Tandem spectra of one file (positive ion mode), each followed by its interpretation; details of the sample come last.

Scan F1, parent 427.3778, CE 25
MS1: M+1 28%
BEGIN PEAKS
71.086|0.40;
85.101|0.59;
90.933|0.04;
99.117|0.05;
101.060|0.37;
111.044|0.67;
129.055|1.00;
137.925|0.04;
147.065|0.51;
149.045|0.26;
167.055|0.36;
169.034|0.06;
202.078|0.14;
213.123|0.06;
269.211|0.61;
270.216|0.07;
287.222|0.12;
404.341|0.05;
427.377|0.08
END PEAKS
C26H51O4+; most likely C26H50O4 as [M+H]+. No structure assigned. Retention 662 s.
Peak assignments: m/z 71.086 C5H11+; m/z 85.101 C6H13+; m/z 99.117 C7H15+; m/z 101.060 C5H9O2+; m/z 111.044 C6H7O2+; m/z 129.055 C6H9O3+; m/z 147.065 C6H11O4+; m/z 269.211 C16H29O3+; m/z 287.222 C16H31O4+; m/z 427.377 precursor
Chance of each structure for C26H50O4 [M+H]+: bis(8-methylnonyl) hexanedioate, CC(C)CCCCCCCOC(=O)CCCCC(=O)OCCCCCCCC(C)C (0.21); didecyl hexanedioate, CCCCCCCCCCOC(=O)CCCCC(=O)OCCCCCCCCCC (0.05); CC(C)CCCC(C)CCOC(=O)CCCCC(=O)OCCC(C)CCCC(C)C (in silico) (0.04); bis(5-methyl-2-propan-2-ylhexyl) hexanedioate, CC(C)CCC(COC(=O)CCCCC(=O)OCC(CCC(C)C)C(C)C)C(C)C (0.04); bis(2-ethyloctyl) hexanedioate, CCCCCCC(CC)COC(=O)CCCCC(=O)OCC(CC)CCCCCC (0.04); other (0.62)

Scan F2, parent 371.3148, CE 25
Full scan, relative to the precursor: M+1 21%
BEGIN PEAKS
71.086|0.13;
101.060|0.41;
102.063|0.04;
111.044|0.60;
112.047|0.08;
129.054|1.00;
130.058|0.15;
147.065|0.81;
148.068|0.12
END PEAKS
[M+H]+ of C22H42O4. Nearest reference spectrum Di(2-ethylhexyl) adipate, CCCCC(CC)COC(=O)CCCCC(=O)OCC(CC)CCCC; the fit is partial, so an isomer is as likely. Belongs to Lipids and lipid-like molecules / Fatty Acyls. Retention 662 s.
Peak assignments: m/z 71.086 C5H11+; m/z 101.060 C5H9O2+; m/z 111.044 C6H7O2+; m/z 129.054 C6H9O3+; m/z 147.065 C6H11O4+

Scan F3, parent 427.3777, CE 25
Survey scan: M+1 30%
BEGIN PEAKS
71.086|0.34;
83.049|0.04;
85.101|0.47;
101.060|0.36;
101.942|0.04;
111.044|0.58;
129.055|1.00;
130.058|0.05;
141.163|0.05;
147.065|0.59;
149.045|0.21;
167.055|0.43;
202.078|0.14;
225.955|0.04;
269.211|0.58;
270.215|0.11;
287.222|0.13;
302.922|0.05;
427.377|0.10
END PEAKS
C26H51O4+; most likely C26H50O4 as [M+H]+. No structure assigned. Class: Fatty Acyls. Retention 673 s.
Peak assignments: m/z 71.086 C5H11+; m/z 83.049 C5H7O+; m/z 85.101 C6H13+; m/z 101.060 C5H9O2+; m/z 111.044 C6H7O2+; m/z 129.055 C6H9O3+; m/z 141.163 C10H21+; m/z 147.065 C6H11O4+; m/z 269.211 C16H29O3+; m/z 287.222 C16H31O4+; m/z 427.377 precursor
Chance of each structure for C26H50O4 [M+H]+: bis(8-methylnonyl) hexanedioate, CC(C)CCCCCCCOC(=O)CCCCC(=O)OCCCCCCCC(C)C (0.21); didecyl hexanedioate, CCCCCCCCCCOC(=O)CCCCC(=O)OCCCCCCCCCC (0.05); CC(C)CCCC(C)CCOC(=O)CCCCC(=O)OCCC(C)CCCC(C)C (in silico) (0.04); bis(5-methyl-2-propan-2-ylhexyl) hexanedioate, CC(C)CCC(COC(=O)CCCCC(=O)OCC(CCC(C)C)C(C)C)C(C)C (0.04); bis(2-ethyloctyl) hexanedioate, CCCCCCC(CC)COC(=O)CCCCC(=O)OCC(CC)CCCCCC (0.04); other (0.62)

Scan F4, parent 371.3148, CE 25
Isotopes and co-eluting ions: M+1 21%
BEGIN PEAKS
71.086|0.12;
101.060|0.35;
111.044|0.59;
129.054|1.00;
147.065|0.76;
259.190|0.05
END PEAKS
Di(2-ethylhexyl) adipate, C22H42O4, [M+H]+, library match (level 2). SMILES CCCCC(CC)COC(=O)CCCCC(=O)OCC(CC)CCCC Stereochemistry is not determined. (Lipids and lipid-like molecules / Fatty Acyls). Retention 673 s.
Peak assignments: m/z 71.086 C5H11+; m/z 101.060 C5H9O2+; m/z 111.044 C6H7O2+; m/z 129.054 C6H9O3+; m/z 147.065 C6H11O4+; m/z 259.190 C14H27O4+ (piece *OC(=O)CCCCC(=O)OCC(CC)CCCC)

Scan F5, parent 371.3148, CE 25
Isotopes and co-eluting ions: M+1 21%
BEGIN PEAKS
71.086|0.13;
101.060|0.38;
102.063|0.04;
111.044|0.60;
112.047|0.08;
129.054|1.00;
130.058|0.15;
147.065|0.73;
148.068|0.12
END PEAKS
[M+H]+, C22H42O4, CCCCC(CC)COC(=O)CCCCC(=O)OCC(CC)CCCC, Di(2-ethylhexyl) adipate [level 2]. Retention 674 s.
Peak assignments: m/z 71.086 C5H11+; m/z 101.060 C5H9O2+; m/z 111.044 C6H7O2+; m/z 129.054 C6H9O3+; m/z 147.065 C6H11O4+

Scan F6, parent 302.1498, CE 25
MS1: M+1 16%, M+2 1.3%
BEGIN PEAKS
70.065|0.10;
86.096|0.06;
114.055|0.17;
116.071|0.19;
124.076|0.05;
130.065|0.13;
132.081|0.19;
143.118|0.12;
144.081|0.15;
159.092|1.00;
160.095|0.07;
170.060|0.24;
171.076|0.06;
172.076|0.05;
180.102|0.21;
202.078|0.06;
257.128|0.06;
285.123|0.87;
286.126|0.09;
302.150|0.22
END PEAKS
Level 3: C16H19N3O3 | [M+H]+ | trp-pro or isomer | NC(Cc1c[nH]c2ccccc12)C(=O)N1CCCC1C(=O)O. (Organic acids and derivatives / Carboxylic acids and derivatives). Retention 683 s.
Peak assignments: m/z 132.081 C9H10N+; m/z 144.081 C10H10N+; m/z 159.092 C10H11N2+; m/z 170.060 C11H8NO+; m/z 257.128 C15H17N2O2+ (loss of CH3NO); m/z 285.123 C16H17N2O3+ (loss of NH3); m/z 302.150 precursor

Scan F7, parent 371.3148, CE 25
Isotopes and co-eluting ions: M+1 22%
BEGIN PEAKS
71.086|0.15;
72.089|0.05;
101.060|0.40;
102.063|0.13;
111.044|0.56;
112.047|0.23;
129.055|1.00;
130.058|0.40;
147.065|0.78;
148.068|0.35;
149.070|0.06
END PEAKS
Formula C22H42O4, ion [M+H]+. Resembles Di(2-ethylhexyl) adipate (CCCCC(CC)COC(=O)CCCCC(=O)OCC(CC)CCCC) but not peak for peak; possibly an isomer. Retention 684 s.
Peak assignments: m/z 71.086 C5H11+; m/z 101.060 C5H9O2+; m/z 111.044 C6H7O2+; m/z 129.055 C6H9O3+; m/z 147.065 C6H11O4+

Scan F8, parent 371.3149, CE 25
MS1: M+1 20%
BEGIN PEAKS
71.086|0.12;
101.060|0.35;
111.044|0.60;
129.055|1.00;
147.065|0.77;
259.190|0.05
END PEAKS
[M+H]+, C22H42O4, CCCCC(CC)COC(=O)CCCCC(=O)OCC(CC)CCCC, Di(2-ethylhexyl) adipate [level 2]. Retention 692 s.
Peak assignments: m/z 71.086 C5H11+; m/z 101.060 C5H9O2+; m/z 111.044 C6H7O2+; m/z 129.055 C6H9O3+; m/z 147.065 C6H11O4+; m/z 259.190 C14H27O4+ (piece *OC(=O)CCCCC(=O)OCC(CC)CCCC)

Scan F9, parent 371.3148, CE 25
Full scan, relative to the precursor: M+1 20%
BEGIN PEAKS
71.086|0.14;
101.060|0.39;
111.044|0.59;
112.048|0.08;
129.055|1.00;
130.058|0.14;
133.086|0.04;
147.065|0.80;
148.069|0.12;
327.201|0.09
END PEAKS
C22H42O4, [M+H]+: Di(2-ethylhexyl) adipate or an isomer (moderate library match). C(CCC)C(CC)COC(=O)CCCCC(=O)OCC(CC)CCCC. Retention 692 s.
Peak assignments: m/z 71.086 C5H11+; m/z 101.060 C5H9O2+; m/z 111.044 C6H7O2+; m/z 129.055 C6H9O3+; m/z 147.065 C6H11O4+

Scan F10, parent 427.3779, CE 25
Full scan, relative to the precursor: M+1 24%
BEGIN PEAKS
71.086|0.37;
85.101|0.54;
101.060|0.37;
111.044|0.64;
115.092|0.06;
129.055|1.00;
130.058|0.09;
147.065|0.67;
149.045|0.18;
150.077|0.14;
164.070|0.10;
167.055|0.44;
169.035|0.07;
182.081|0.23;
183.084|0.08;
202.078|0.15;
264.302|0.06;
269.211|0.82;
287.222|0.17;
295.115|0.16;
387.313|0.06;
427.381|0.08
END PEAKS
C26H51O4+; most likely C26H50O4 as [M+H]+. No structure assigned. Retention 694 s.
Peak assignments: m/z 71.086 C5H11+; m/z 85.101 C6H13+; m/z 101.060 C5H9O2+; m/z 111.044 C6H7O2+; m/z 129.055 C6H9O3+; m/z 147.065 C6H11O4+; m/z 269.211 C16H29O3+; m/z 287.222 C16H31O4+; m/z 427.381 precursor
Chance of each structure for C26H50O4 [M+H]+: bis(8-methylnonyl) hexanedioate, CC(C)CCCCCCCOC(=O)CCCCC(=O)OCCCCCCCC(C)C (0.20); didecyl hexanedioate, CCCCCCCCCCOC(=O)CCCCC(=O)OCCCCCCCCCC (0.05); CC(C)CCCC(C)CCOC(=O)CCCCC(=O)OCCC(C)CCCC(C)C (in silico) (0.04); bis(5-methyl-2-propan-2-ylhexyl) hexanedioate, CC(C)CCC(COC(=O)CCCCC(=O)OCC(CCC(C)C)C(C)C)C(C)C (0.04); bis(2-ethyloctyl) hexanedioate, CCCCCCC(CC)COC(=O)CCCCC(=O)OCC(CC)CCCCCC (0.04); other (0.63)

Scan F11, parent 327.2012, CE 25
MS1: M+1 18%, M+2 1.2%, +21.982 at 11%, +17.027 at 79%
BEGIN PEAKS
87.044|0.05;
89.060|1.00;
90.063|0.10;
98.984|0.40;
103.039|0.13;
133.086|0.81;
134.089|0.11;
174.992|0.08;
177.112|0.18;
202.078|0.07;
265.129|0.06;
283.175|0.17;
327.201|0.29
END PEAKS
C14H30O8, seen as [M+H]+; assigned to heptaethylene glycol, OCCOCCOCCOCCOCCOCCOCCO. Class: Organooxygen compounds. Retention 694 s.
Peak assignments: m/z 87.044 C4H7O2+; m/z 89.060 C4H9O2+ (piece *CCOCCO); m/z 103.039 C4H7O3+; m/z 133.086 C6H13O3+ (piece *CCOCCOCCO); m/z 177.112 C8H17O4+ (piece *CCOCCOCCOCCO); m/z 265.129 C11H21O7+ (loss of C3H10O); m/z 283.175 C12H27O7+ (loss of C2H4O); m/z 327.201 precursor
Chance of each structure for C14H30O8 [M+H]+: heptaethylene glycol, OCCOCCOCCOCCOCCOCCOCCO (0.94); other (0.06)

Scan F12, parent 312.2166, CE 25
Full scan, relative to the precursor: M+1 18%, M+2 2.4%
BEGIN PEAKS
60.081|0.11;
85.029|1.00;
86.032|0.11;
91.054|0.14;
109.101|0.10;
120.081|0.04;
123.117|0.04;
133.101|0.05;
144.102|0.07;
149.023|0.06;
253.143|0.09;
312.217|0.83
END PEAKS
Fragments are those of a acylcarnitine. Mass fits CAR 10:2, C17H29NO4, as [M+H]+. Double-bond position and branching are not determined. Retention 707 s.
Peak assignments: m/z 60.081 C3H10N+; m/z 85.029 C4H5O2+; m/z 91.054 C7H7+; m/z 109.101 C8H13+; m/z 120.081 C8H10N+; m/z 123.117 C9H15+; m/z 133.101 C10H13+; m/z 144.102 C7H14NO2+; m/z 149.023 C8H5O3+; m/z 253.143 C14H21O4+ (loss of C3H9N); m/z 312.217 precursor

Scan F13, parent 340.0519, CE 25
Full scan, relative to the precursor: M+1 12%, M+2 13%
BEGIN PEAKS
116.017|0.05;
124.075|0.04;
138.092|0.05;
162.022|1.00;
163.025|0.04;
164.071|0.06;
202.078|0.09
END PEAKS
Unknown. Retention 714 s.

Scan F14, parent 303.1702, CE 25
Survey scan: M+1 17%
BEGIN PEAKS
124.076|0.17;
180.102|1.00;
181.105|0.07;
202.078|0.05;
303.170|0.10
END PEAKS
Ion formula probably C17H23N2O3+. Retention 716 s.
Peak assignments: m/z 124.076 C7H10NO+; m/z 180.102 C10H14NO2+; m/z 303.170 precursor

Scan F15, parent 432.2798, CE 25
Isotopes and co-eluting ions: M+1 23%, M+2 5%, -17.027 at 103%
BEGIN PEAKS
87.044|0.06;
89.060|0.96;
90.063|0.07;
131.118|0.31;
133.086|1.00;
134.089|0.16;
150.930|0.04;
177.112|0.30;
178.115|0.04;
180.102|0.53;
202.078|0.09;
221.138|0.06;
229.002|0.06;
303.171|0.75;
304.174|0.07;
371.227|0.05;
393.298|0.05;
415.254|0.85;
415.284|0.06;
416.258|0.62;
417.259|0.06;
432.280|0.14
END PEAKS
Composition C18H42NO10+; not identified further. Retention 722 s.
Peak assignments: m/z 87.044 C4H7O2+; m/z 89.060 C4H9O2+; m/z 133.086 C6H13O3+; m/z 177.112 C8H17O4+; m/z 180.102 C10H14NO2+; m/z 221.138 C10H21O5+; m/z 371.227 C16H35O9+ (loss of C2H7NO); m/z 415.254 C18H39O10+ (loss of NH3); m/z 432.280 precursor

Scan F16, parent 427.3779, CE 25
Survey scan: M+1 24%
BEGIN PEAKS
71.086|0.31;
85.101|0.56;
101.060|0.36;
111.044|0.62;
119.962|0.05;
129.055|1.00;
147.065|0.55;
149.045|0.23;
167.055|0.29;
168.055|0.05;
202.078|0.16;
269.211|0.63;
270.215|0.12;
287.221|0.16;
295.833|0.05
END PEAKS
C26H51O4+; most likely C26H50O4 as [M+H]+. No structure assigned. Class: Fatty Acyls. Retention 728 s.
Peak assignments: m/z 71.086 C5H11+; m/z 85.101 C6H13+; m/z 101.060 C5H9O2+; m/z 111.044 C6H7O2+; m/z 129.055 C6H9O3+; m/z 147.065 C6H11O4+; m/z 269.211 C16H29O3+; m/z 287.221 C16H31O4+
Chance of each structure for C26H50O4 [M+H]+: bis(8-methylnonyl) hexanedioate, CC(C)CCCCCCCOC(=O)CCCCC(=O)OCCCCCCCC(C)C (0.21); didecyl hexanedioate, CCCCCCCCCCOC(=O)CCCCC(=O)OCCCCCCCCCC (0.05); CC(C)CCCC(C)CCOC(=O)CCCCC(=O)OCCC(C)CCCC(C)C (in silico) (0.04); bis(5-methyl-2-propan-2-ylhexyl) hexanedioate, CC(C)CCC(COC(=O)CCCCC(=O)OCC(CCC(C)C)C(C)C)C(C)C (0.04); bis(2-ethyloctyl) hexanedioate, CCCCCCC(CC)COC(=O)CCCCC(=O)OCC(CC)CCCCCC (0.04); other (0.62)

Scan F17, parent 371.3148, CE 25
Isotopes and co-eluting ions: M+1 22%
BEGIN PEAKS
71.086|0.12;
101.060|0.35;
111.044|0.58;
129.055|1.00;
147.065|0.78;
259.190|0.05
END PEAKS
C22H42O4, seen as [M+H]+. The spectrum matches Di(2-ethylhexyl) adipate, C(CC)CC(CC)COC(=O)CCCCC(=O)OCC(CC)CCCC (MSI level 2). Compound class: Fatty Acyls. Retention 729 s.
Peak assignments: m/z 71.086 C5H11+; m/z 101.060 C5H9O2+; m/z 111.044 C6H7O2+; m/z 129.055 C6H9O3+; m/z 147.065 C6H11O4+; m/z 259.190 C14H27O4+ (piece *OC(=O)CCCCC(=O)OCC(CC)CCCC)

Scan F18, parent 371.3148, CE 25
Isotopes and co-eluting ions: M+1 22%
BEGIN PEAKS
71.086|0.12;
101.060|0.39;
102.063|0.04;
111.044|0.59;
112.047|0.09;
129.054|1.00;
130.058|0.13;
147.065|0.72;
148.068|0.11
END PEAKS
[M+H]+ of Di(2-ethylhexyl) adipate (C22H42O4); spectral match. CCCCC(CC)COC(=O)CCCCC(=O)OCC(CC)CCCC. (Lipids and lipid-like molecules / Fatty Acyls). Retention 729 s.
Peak assignments: m/z 71.086 C5H11+; m/z 101.060 C5H9O2+; m/z 111.044 C6H7O2+; m/z 129.054 C6H9O3+; m/z 147.065 C6H11O4+

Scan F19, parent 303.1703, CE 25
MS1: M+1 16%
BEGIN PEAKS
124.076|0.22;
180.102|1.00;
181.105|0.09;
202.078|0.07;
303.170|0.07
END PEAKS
Ion formula probably C17H23N2O3+. Retention 735 s.
Peak assignments: m/z 124.076 C7H10NO+; m/z 180.102 C10H14NO2+; m/z 303.170 precursor

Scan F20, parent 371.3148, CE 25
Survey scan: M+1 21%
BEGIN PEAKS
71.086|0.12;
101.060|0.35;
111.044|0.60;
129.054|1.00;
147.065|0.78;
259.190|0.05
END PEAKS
[M+H]+, C22H42O4, CCCCC(CC)COC(=O)CCCCC(=O)OCC(CC)CCCC, Di(2-ethylhexyl) adipate [level 2] Stereochemistry is not determined. Class: Lipids and lipid-like molecules > Fatty Acyls. Retention 738 s.
Peak assignments: m/z 71.086 C5H11+; m/z 101.060 C5H9O2+; m/z 111.044 C6H7O2+; m/z 129.054 C6H9O3+; m/z 147.065 C6H11O4+; m/z 259.190 C14H27O4+ (piece *OC(=O)CCCCC(=O)OCC(CC)CCCC)

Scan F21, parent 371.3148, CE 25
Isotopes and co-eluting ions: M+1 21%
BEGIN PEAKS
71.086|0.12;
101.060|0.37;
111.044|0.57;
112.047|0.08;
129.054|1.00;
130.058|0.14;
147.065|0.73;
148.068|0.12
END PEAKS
Neutral formula C22H42O4 ([M+H]+); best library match Di(2-ethylhexyl) adipate, SMILES CCCCC(CC)COC(=O)CCCCC(=O)OCC(CC)CCCC. A positional isomer or stereoisomer could give the same spectrum. Retention 738 s.
Peak assignments: m/z 71.086 C5H11+; m/z 101.060 C5H9O2+; m/z 111.044 C6H7O2+; m/z 129.054 C6H9O3+; m/z 147.065 C6H11O4+

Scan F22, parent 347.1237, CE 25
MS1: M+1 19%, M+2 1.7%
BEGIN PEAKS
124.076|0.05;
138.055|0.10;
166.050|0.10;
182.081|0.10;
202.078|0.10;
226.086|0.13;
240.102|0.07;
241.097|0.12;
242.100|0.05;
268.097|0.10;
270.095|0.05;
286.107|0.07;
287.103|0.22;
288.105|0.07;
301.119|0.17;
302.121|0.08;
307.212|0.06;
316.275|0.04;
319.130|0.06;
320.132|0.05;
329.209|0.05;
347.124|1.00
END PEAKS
Ion formula probably C17H19N2O6+. Retention 740 s.
Peak assignments: m/z 124.076 C7H10NO+; m/z 138.055 C7H8NO2+; m/z 166.050 C8H8NO3+; m/z 182.081 C9H12NO3+; m/z 226.086 C14H12NO2+; m/z 240.102 C15H14NO2+; m/z 241.097 C14H13N2O2+; m/z 268.097 C16H14NO3+ (loss of CH5NO3); m/z 286.107 C16H16NO4+ (loss of CH3NO2); m/z 287.103 C15H15N2O4+ (loss of C2H4O2); m/z 301.119 C16H17N2O4+ (loss of CH2O2); m/z 319.130 C16H19N2O5+ (loss of CO); m/z 347.124 precursor

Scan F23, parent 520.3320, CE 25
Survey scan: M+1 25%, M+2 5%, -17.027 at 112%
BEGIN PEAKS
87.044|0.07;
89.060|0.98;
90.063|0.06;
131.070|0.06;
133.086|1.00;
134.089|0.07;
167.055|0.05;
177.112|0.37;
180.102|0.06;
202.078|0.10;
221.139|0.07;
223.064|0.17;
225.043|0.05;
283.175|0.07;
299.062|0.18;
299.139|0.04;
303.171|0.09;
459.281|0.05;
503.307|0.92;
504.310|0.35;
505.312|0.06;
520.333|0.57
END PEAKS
Level 3: C22H46O12 | [M+NH4]+ | undecaethylene glycol or isomer | OCCOCCOCCOCCOCCOCCOCCOCCOCCOCCOCCO. Compound class: Organic oxygen compounds > Organooxygen compounds. Retention 745 s.
Peak assignments: m/z 87.044 C4H7O2+; m/z 89.060 C4H9O2+; m/z 131.070 C6H11O3+; m/z 133.086 C6H13O3+; m/z 177.112 C8H17O4+; m/z 221.139 C10H21O5+; m/z 503.307 C22H47O12+ (loss of NH3); m/z 520.333 precursor

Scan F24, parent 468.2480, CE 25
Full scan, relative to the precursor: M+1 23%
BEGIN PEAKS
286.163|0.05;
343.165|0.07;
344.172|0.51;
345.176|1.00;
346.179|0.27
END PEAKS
No confident match or formula. Retention 753 s.

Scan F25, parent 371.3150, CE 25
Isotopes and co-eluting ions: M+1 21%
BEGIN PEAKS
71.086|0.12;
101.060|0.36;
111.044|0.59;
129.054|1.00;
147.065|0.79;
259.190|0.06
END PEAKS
[M+H]+ of Di(2-ethylhexyl) adipate (C22H42O4); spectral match. CCCCC(CC)COC(=O)CCCCC(=O)OCC(CC)CCCC Isomers are not excluded. (Fatty Acyls). Retention 755 s.
Peak assignments: m/z 71.086 C5H11+; m/z 101.060 C5H9O2+; m/z 111.044 C6H7O2+; m/z 129.054 C6H9O3+; m/z 147.065 C6H11O4+; m/z 259.190 C14H27O4+ (piece *OC(=O)CCCCC(=O)OCC(CC)CCCC)

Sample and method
Organism or sample type: Homo sapiens
Mass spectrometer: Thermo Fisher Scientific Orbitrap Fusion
Material: infant stool
Clinical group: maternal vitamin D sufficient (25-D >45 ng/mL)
Extract: methanol
Sample metadata: vitamin d status: High; sample source: Infant Stool MS Ionization; chromatography: Reversed phase; Phenomenex Luna C18 (100 mm x 1 mm, 3-micron, 100 angstrom Pore)
Title: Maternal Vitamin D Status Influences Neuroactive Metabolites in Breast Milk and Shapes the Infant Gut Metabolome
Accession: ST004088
